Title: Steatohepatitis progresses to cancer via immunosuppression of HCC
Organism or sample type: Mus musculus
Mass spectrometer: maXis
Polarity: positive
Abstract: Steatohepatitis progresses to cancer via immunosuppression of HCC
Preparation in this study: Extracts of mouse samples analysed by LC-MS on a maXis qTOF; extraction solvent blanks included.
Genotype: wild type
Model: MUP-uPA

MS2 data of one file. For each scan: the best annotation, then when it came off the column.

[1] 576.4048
576.3997 100 [C30H59NO7P+ precursor]; 184.0737 66 [C5H15NO4P+]; 104.1069 21 [C5H14NO+]; 185.0763 13; 558.3867 5; 124.9971 5; 559.3864 5; 574.4529 4; 414.1620 4; 541.2954 4; 79.0561 4; 556.3882 4; 573.4075 4; 84.0836 3; 574.3722 3; 87.0455 3; 140.0692 3; 337.2746 3 [C21H37O3+]; 263.2076 3; 314.0064 3; 555.3777 3; 304.0776 3; 105.0696 3 [C8H9+]; 139.1114 3 [C9H15O+]; 338.1635 3; 380.2092 3; 515.8967 3; 88.0402 3 [C3H6NO2+]; 113.1291 3; 315.1435 3; 371.2625 3; 524.1981 3; 175.1517 3; 215.9158 3; 307.1968 3; 447.2444 3
[2] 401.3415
401.3428 100 [C27H45O2+ precursor]; 109.0645 27 [C7H9O+]; 97.0656 11 [C6H9O+]; 383.3301 8 [C27H43O+]; 229.1616 5; 299.2364 5 [C21H31O+]; 187.1444 4; 365.3202 4 [C27H41+]; 81.0696 4 [C6H9+]; 111.1166 4 [C8H15+]; 107.0875 3; 79.0573 3; 123.1159 3; 286.2276 3; 135.1163 3 [C10H15+]; 131.0891 3; 201.1661 3; 127.1129 2 [C8H15O+]; 265.2647 2; 179.1845 2; 207.1575 2; 214.1363 2; 213.1590 2; 203.1778 2; 227.0474 2; 344.2142 2; 97.0998 2; 147.1222 2; 133.9987 2; 135.0807 2 [C9H11O+]; 186.9946 2; 159.1196 2; 282.2427 2; 370.1581 2; 136.1227 2; 143.0829 2
[3] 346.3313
346.3319 100; 328.3212 15 [C20H42NO2+]; 310.3103 14 [C20H40NO+]; 292.3001 6 [C20H38N+]; 298.3095 5; 329.3211 2; 311.3109 2; 280.2930 2; 282.3110 1; 293.3016 1; 284.2969 1; 85.1005 1 [C6H13+]; 312.3166 1; 109.1007 1 [C8H13+]; 294.2812 1; 299.3122 1; 344.3271 1; 84.0884 1; 265.9183 1; 191.0628 1; 310.2570 1; 93.0687 1; 95.0856 1 [C7H11+]; 97.1031 1; 273.2385 1; 211.0489 1; 121.0990 1; 191.1788 1; 280.3326 1; 318.9727 1; 330.3458 1; 176.9950 1; 344.3001 1; 317.9232 1; 252.2677 1; 268.2981 1
[4] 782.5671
782.5692 100 [C42H82NNaO8P+ precursor]; 184.0735 79; 146.9819 36 [C2H5NaO4P+]; 723.4941 24 [C39H73NaO8P+]; 599.5016 23 [C37H68NaO4+]; 403.2819 13 [C23H40NaO4+]; 577.5233 10 [C40H67NO+•]; 600.5049 7; 724.4917 7 [C38H72NNaO8P+]; 124.9994 7; 578.5321 6 [C40H68NO+]; 404.2842 4; 86.0978 3; 780.5406 3; 725.5038 3; 185.0743 2; 123.1159 2; 779.5462 2; 779.4985 2; 478.3302 2; 405.2756 2; 467.2444 2; 504.3524 2; 475.2225 2; 239.2288 2; 598.5045 2
[5] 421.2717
183.0419 100 [C5H12O5P+]; 155.0110 46 [C3H8O5P+]; 98.9837 14 [H4O4P+]; 182.0811 12; 421.2682 11 [C21H42O6P+ precursor]; 136.0786 9; 184.0434 9; 147.0464 7; 419.3110 5; 165.0586 4; 399.7697 4; 173.0222 4; 374.2529 3; 156.0118 3; 139.0764 3; 367.1769 3; 123.0445 3; 339.2155 3; 116.9828 3; 165.0934 3; 112.0271 2; 399.1367 2; 91.0573 2; 398.7415 2; 418.7845 2; 85.0677 2; 153.0890 2; 264.1842 2; 104.9198 2; 156.1527 2; 391.9252 2; 419.1884 2; 93.0690 2; 119.0505 2; 213.0506 2; 263.2363 2
[6] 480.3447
480.3458 100 [C24H51NO6P+ precursor]; 308.3307 36 [C21H42N+]; 326.3418 15 [C21H44NO+]; 462.3327 9; 283.1701 5; 309.3242 5; 155.0110 4 [C3H8O5P+]; 327.3453 4; 133.0846 3; 463.3464 3; 406.3018 3; 177.1140 2; 198.0501 2; 407.3084 2; 98.9864 2; 421.2694 2; 193.1080 2; 350.2487 2; 437.3043 2 [C22H46O6P+]; 174.1344 2; 447.3599 2; 111.0741 2; 326.3006 2; 83.0872 2; 379.2843 1; 131.0675 1; 147.1172 1; 310.3469 1; 377.8233 1; 242.9961 1; 300.6803 1; 131.0846 1; 282.3152 1; 478.4015 1; 120.9970 1; 310.3263 1
[7] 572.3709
184.0731 100 [C5H15NO4P+]; 572.3727 48 [C30H55NO7P+ precursor]; 185.0766 7; 125.0000 4
[8] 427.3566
427.3586 100 [C29H47O2+ precursor]; 165.0912 91 [C10H13O2+]; 191.1063 18 [C12H15O2+]; 177.0902 12; 149.0957 10 [C10H13O+]; 109.1003 10; 425.2919 8; 127.0154 8; 81.0709 7 [C6H9+]; 83.0854 7 [C6H11+]; 205.1239 7; 179.1112 6; 163.1123 6 [C11H15O+]; 289.2273 5; 187.1095 5; 245.1502 5; 399.3247 5 [C27H43O2+]; 138.1007 5; 166.0948 5; 123.1163 4 [C9H15+]; 121.1009 4 [C9H13+]; 206.1214 4; 151.0738 4; 219.1414 3; 345.2694 3; 93.0722 3; 233.1508 3; 383.7697 3; 155.0935 3; 96.0839 3; 137.0944 3; 139.0815 3; 219.0667 3; 185.1299 3; 207.1213 3; 346.2937 3
[9] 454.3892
454.3885 100 [C27H52NO4+ precursor]; 85.0294 13 [C4H5O2+]; 395.3184 2; 144.1024 1 [C7H14NO2+]; 313.2709 1; 396.3276 1; 435.3002 1; 111.1168 1 [C8H15+]; 145.1071 1; 409.2130 1
[10] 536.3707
536.3708 100 [C27H55NO7P+ precursor]; 184.0741 83 [C5H15NO4P+]; 533.2812 37; 104.1077 28 [C5H14NO+]; 534.2883 25; 195.0007 16; 185.0777 6; 339.2816 6; 125.0011 6; 533.3691 4; 86.0984 4; 258.1089 4; 341.3179 4; 176.9885 3; 269.0416 3; 353.3083 3; 397.3523 3; 442.2495 3; 518.3797 3; 519.9987 3; 239.1594 2; 388.2429 2; 534.3854 2; 478.2378 2; 342.3125 2; 519.4293 2; 159.0112 2; 177.1705 2; 281.1023 2; 193.0440 2; 267.2617 2; 328.2831 2; 379.2824 2; 480.0858 2; 375.0270 2; 402.3007 2
[11] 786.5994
184.0731 100 [C5H15NO4P+]; 786.5995 28 [C44H85NO8P+ precursor]; 429.2982 11 [C20H46O7P+]; 783.5681 8; 782.5705 6; 185.0770 4; 125.0004 4; 146.9818 3; 430.2938 2; 784.5717 2
[12] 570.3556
570.3533 100 [C30H53NO7P+ precursor]; 184.0727 91 [C5H15NO4P+]; 313.2743 29 [C19H37O3+]; 104.1072 22 [C5H14NO+]; 568.3372 13; 387.2962 8; 161.1332 7 [C12H17+]; 313.2249 7; 155.0149 7; 568.4466 6; 555.2884 6; 314.2825 6; 185.0755 6; 496.3307 6; 552.3347 5; 125.0017 5; 173.0233 5; 98.9829 5; 198.0895 5 [C6H17NO4P+]; 553.3548 5; 86.1003 5; 215.1817 4; 327.2047 4; 293.1938 4; 315.2371 4; 523.7611 4; 82.0322 4; 567.7745 4; 533.2755 3; 538.2544 3; 556.2991 3; 335.0735 3; 513.7691 3; 218.1970 3; 431.3463 3; 567.3714 3
[13] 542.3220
542.3215 100 [C26H50NNaO7P+ precursor]; 184.0733 72; 483.2484 54 [C23H41NaO7P+]; 104.1075 44 [C5H14NO+]; 539.3173 12; 484.2518 12; 539.8200 9; 125.0005 8; 86.0974 7 [C5H12N+]; 146.9820 6 [C2H5NaO4P+]; 526.3242 4; 337.2703 4; 520.3415 4; 185.0757 4; 485.2518 3; 503.1883 3; 504.3492 3; 540.3173 3; 361.2764 2; 105.1112 2; 521.3396 2; 258.1068 1
[14] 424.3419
424.3412 100 [C25H46NO4+ precursor]; 85.0292 17 [C4H5O2+]; 83.0858 2 [C6H11+]; 95.0880 2; 144.1006 2; 109.1025 1; 107.0811 1; 353.2007 1; 137.1331 1 [C10H17+]; 145.1046 1; 414.7549 1; 292.7109 1; 165.1629 1; 137.0957 1 [C9H13O+]; 163.1494 1 [C12H19+]; 151.1520 1; 335.1497 1; 133.1019 1; 224.1736 1; 281.1693 1; 279.0826 1; 369.2514 1; 148.1100 1; 303.1649 1; 391.1742 1; 401.7693 1; 86.0963 1; 189.1677 1; 367.0683 1; 164.1702 1; 181.1601 1; 393.9637 1; 411.2461 1
[15] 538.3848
538.3881 100 [C27H57NO7P+ precursor]; 184.0734 87 [C5H15NO4P+]; 536.4063 40; 104.1069 37 [C5H14NO+]; 124.9998 7 [C2H6O4P+]; 535.3083 5; 520.3742 5; 535.3607 4; 355.3187 4; 535.3893 4; 185.0757 4; 86.0965 3; 133.0848 3; 195.0044 3; 104.0862 3; 535.4377 3; 258.1152 3; 495.3417 2; 189.1656 2; 186.0830 2; 507.0362 2; 339.2308 2; 365.3048 2; 412.7707 2; 536.2965 2
[16] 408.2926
136.0425 100 [C4H10NO2S+]; 408.2924 70 [C24H42NO2S+ precursor]; 81.0710 31; 149.1320 28 [C11H17+]; 121.1011 21 [C9H13+]; 95.0858 20 [C7H11+]; 109.1010 17 [C8H13+]; 137.1330 15 [C10H17+]; 135.1167 13 [C10H15+]; 123.1172 13 [C9H15+]; 273.2567 12; 217.1949 11 [C16H25+]; 163.1472 11; 205.1943 8; 191.1780 7; 107.0855 7 [C8H11+]; 177.1639 7 [C13H21+]; 189.1639 6 [C14H21+]; 138.0388 5; 119.0165 5 [C4H7O2S+]; 161.1308 5; 203.1778 5; 97.1011 4 [C7H13+]; 137.0473 4; 93.0699 4; 111.1174 4; 274.2626 3; 83.0865 3; 147.1175 3; 82.0735 3; 122.1071 3; 105.0718 2; 119.0839 2; 175.1460 2; 133.1007 2; 164.1478 2
[17] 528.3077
387.2878 100; 388.2930 22; 528.3058 22 [C27H47NO7P+ precursor]; 526.2842 9; 471.2432 8; 104.1097 6; 525.2779 6; 385.2757 5 [C25H37O3+]; 184.0735 4; 142.0264 4 [C2H9NO4P+]; 201.0661 4; 510.2937 4; 129.0730 3; 175.1478 3; 356.2936 3; 509.3493 3; 95.0806 3; 183.1176 3; 117.0671 3; 135.1152 3; 198.0506 3; 121.1043 3; 465.1837 3; 509.2736 3; 173.1269 3; 389.2949 3; 489.3268 3; 147.1174 2; 277.2248 2; 490.2444 2; 129.0517 2; 165.1246 2; 300.2875 2; 305.2495 2; 464.0016 2; 363.2658 2
[18] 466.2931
325.2733 100 [C20H37O3+]; 466.2924 98 [C22H45NO7P+ precursor]; 448.2823 25 [C22H43NO6P+]; 326.2756 16; 294.2817 11; 405.2407 6 [C20H38O6P+]; 184.0741 6 [C5H15NO4P+]; 104.1070 5 [C5H14NO+]; 216.0646 5; 449.2860 5; 155.0098 4; 251.2343 4; 173.0190 3; 198.0529 2; 125.0003 2

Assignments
1 (576.4048): lysophosphatidylcholine; LPC 22:2; C30H58NO7P; [M+H]+. It comes off at 8.9 min.
2 (401.3415): The ion is C27H45O2+. It comes off at 9.9 min.
Candidates for C27H44O2 [M+H]+, with the chance of each: alfacalcidol, C=C1C(=CC=C2CCCC3(C)C2CCC3C(C)CCCC(C)C)CC(O)CC1O 21% | CC(C)CCCC(C)C1(O)CCC2C3CCC4=CC(=O)CCC4(C)C3CCC21C 13% | 7-alpha-hydroxy-4-cholesten-3-one, CC(C)CCCC(C)C1CCC2C3C(O)CC4=CC(=O)CCC4(C)C3CCC12C 12% | CC(C)CC(O)CC(C)C1CCC2C3CCC4=CC(=O)CCC4(C)C3CCC12C 7% | none of these 47%
3 (346.3313): C20H44NO3+; most likely C20H43NO3 as [M+H]+. No structure assigned. It comes off at 7.5 min.
4 (782.5671): The ion is C42H82NNaO8P+. Class: Glycerophospholipids. It comes off at 9.6 min.
5 (421.2717): The ion is C21H42O6P+. This ion alone may not settle the call. It comes off at 9.1 min.
6 (480.3447): The ion is C24H51NO6P+. It comes off at 9.2 min.
7 (572.3709): The ion is C30H55NO7P+. It comes off at 7.9 min.
8 (427.3566): C29H47O2+; most likely C29H46O2 as [M+H]+. No structure assigned. Class: Prenol lipids. It comes off at 10.2 min.
Candidates for C29H46O2 [M+H]+, with the chance of each: CC(C)=CCCC(C)=CCCC(C)CCCC1(C)CCc2c(C)c(O)c(C)c(C)c2O1 32% | Cc1c(C)c2c(c(C)c1O)CCC(C)(CCCC(C)CC=CC(C)C=CCC(C)C)O2 12% | C=CC(C(C)CCC=C(C)CCCC(C)C)C1(C)CCc2c(C)c(O)c(C)c(C)c2O1 10% | none of these 46%
9 (454.3892): [M+H]+ of CAR 20:1, C27H51NO4 (rule-based lipid annotation). Double-bond position and branching are not determined. It comes off at 9.0 min.
10 (536.3707): [M+H]+ of LPC 19:1, C27H54NO7P (rule-based lipid annotation). It comes off at 8.3 min.
11 (786.5994): The ion is C44H85NO8P+. Class: Glycerophospholipids. It comes off at 9.8 min.
12 (570.3556): LPC 22:5, C30H52NO7P, [M+H]+; lysophosphatidylcholine by its class-specific fragments. It comes off at 7.6 min.
13 (542.3220): The ion is C26H50NNaO7P+. Class: Glycerophospholipids. It comes off at 7.3 min.
14 (424.3419): The ion is C25H46NO4+. Class: Fatty Acyls. It comes off at 7.6 min.
15 (538.3848): Level 3: LPC 19:0 | C27H56NO7P | [M+H]+. The spectrum gives chain length, not branching or attachment site. It comes off at 8.9 min.
16 (408.2926): C24H42NO2S+; most likely C24H41NO2S as [M+H]+. No structure assigned. Class: Prenol lipids. It comes off at 8.1 min.
Candidates for C24H41NO2S [M+H]+, with the chance of each: COC(=O)C(N)CSCC=C(C)CCC=C(C)CCC=C(C)CCC=C(C)C 33% | COC(=O)C(CS)NCC=C(C)CCC=C(C)CCC=C(C)CCC=C(C)C 5% | COC(=O)C(N)CSC(C=C(C)CCC=C(C)C)CC=C(C)CCC=C(C)C 3% | none of these 59%
17 (528.3077): Fragments are those of a lysophosphatidylethanolamine. Mass fits LPE 22:5, C27H46NO7P, as [M+H]+. It comes off at 7.4 min.
18 (466.2931): The ion is C22H45NO7P+. Class: Glycerophospholipids. It comes off at 7.3 min.
